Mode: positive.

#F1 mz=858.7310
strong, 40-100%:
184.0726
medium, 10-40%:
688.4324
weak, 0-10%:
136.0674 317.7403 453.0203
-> ether phosphatidylcholine; PC O-42:1; C50H100NO7P; [M+H]+. Only the total of carbons and double bonds is known.

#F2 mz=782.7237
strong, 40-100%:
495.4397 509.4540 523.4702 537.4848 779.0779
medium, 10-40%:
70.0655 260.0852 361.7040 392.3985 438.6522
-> The ion is C48H96NO6+. Confidence 1.00.

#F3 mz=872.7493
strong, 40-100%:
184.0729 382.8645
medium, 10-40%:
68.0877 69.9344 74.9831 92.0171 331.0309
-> Lipid: PC O-43:1 (C51H102NO7P, [M+H]+). Only the total of carbons and double bonds is known.

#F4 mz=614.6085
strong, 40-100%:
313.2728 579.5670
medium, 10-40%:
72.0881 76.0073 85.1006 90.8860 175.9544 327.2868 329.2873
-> Tentative composition C38H80NO4+.

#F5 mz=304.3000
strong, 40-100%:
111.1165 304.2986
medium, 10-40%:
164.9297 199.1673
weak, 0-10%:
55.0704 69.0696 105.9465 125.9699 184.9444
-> The ion is C21H38N+. Confidence 0.97.

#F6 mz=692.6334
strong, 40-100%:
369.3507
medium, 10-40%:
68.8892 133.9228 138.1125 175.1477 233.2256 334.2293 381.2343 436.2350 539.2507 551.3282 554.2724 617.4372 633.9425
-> CE 20:3, C47H78O2, [M+NH4]+; cholesteryl ester by its class-specific fragments.

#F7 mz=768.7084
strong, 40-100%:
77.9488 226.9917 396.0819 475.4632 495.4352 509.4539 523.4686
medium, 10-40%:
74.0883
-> Level 3: TG 44:0 | C47H90O6 | [M+NH4]+. Sum composition; the individual chains are not resolved.

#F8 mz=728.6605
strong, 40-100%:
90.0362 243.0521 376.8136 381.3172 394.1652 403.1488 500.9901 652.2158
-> No annotation.

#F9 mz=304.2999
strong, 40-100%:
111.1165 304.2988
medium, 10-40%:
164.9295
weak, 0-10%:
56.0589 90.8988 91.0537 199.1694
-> The ion is C21H38N+. Confidence 0.97.

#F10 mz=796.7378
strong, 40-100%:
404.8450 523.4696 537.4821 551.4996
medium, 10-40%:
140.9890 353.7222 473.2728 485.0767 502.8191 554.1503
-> triacylglycerol; TG 46:0; C49H94O6; [M+NH4]+.

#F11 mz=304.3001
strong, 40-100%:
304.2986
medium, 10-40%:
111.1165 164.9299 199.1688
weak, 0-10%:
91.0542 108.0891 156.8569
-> The ion is C21H38N+. Confidence 0.97.

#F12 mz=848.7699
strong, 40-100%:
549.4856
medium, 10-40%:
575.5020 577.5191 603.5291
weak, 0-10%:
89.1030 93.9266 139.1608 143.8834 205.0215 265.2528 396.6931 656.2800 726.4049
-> triacylglycerol; TG 50:2; C53H98O6; [M+NH4]+. Sum composition; the individual chains are not resolved.

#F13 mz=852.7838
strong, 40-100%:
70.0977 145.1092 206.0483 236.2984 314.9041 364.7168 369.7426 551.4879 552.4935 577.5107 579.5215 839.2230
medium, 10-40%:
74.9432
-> Unassigned.

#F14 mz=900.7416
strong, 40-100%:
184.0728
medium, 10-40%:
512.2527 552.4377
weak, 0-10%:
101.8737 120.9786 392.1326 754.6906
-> PC 44:1, C52H102NO8P, [M+H]+; phosphatidylcholine by its class-specific fragments.

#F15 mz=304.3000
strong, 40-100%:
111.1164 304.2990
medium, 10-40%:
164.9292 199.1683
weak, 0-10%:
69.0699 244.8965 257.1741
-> The ion is C21H38N+. Confidence 0.97.

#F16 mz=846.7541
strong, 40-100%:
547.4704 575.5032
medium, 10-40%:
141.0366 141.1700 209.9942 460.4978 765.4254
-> [M+NH4]+ of TG 50:3, C53H96O6 (rule-based lipid annotation).

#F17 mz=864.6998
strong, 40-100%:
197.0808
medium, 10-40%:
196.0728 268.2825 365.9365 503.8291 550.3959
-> Not annotated.

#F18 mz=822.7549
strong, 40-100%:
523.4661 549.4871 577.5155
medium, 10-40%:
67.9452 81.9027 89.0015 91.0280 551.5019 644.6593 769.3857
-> [M+NH4]+ of TG 48:1, C51H96O6 (rule-based lipid annotation).

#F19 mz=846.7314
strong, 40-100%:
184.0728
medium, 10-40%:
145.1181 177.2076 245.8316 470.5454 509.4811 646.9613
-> ether phosphatidylcholine; PC O-41:0; C49H100NO7P; [M+H]+. Sum composition; the individual chains are not resolved.

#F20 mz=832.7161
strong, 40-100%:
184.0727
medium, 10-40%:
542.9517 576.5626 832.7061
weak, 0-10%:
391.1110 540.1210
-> [M+H]+ of PC O-40:0, C48H98NO7P (rule-based lipid annotation). Sum composition; the individual chains are not resolved.

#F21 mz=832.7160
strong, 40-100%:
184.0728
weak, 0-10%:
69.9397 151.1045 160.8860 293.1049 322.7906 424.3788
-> Level 3: PC O-40:0 | C48H98NO7P | [M+H]+. Sum composition; the individual chains are not resolved.

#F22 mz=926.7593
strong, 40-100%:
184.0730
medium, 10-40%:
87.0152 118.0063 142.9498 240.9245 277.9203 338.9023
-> Fragments are those of a phosphatidylcholine. Mass fits PC 46:2, C54H104NO8P, as [M+H]+.

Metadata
Species: Homo sapiens
Mass spectrometer: Thermo Q Exactive Orbitrap
Sample: strain: CWR22res; material: prostate cancer cells; genotype: THEM6 overexpression; extract: butanol-methanol 1:1; chromatography: Reversed phase; Acquity CSH C18 (100 x 2.1mm, 1.7um); condition: CWR22res_T6_OE
Dataset: THEM6-mediated lipid remodelling sustains stress resistance in cancer (Part 3)
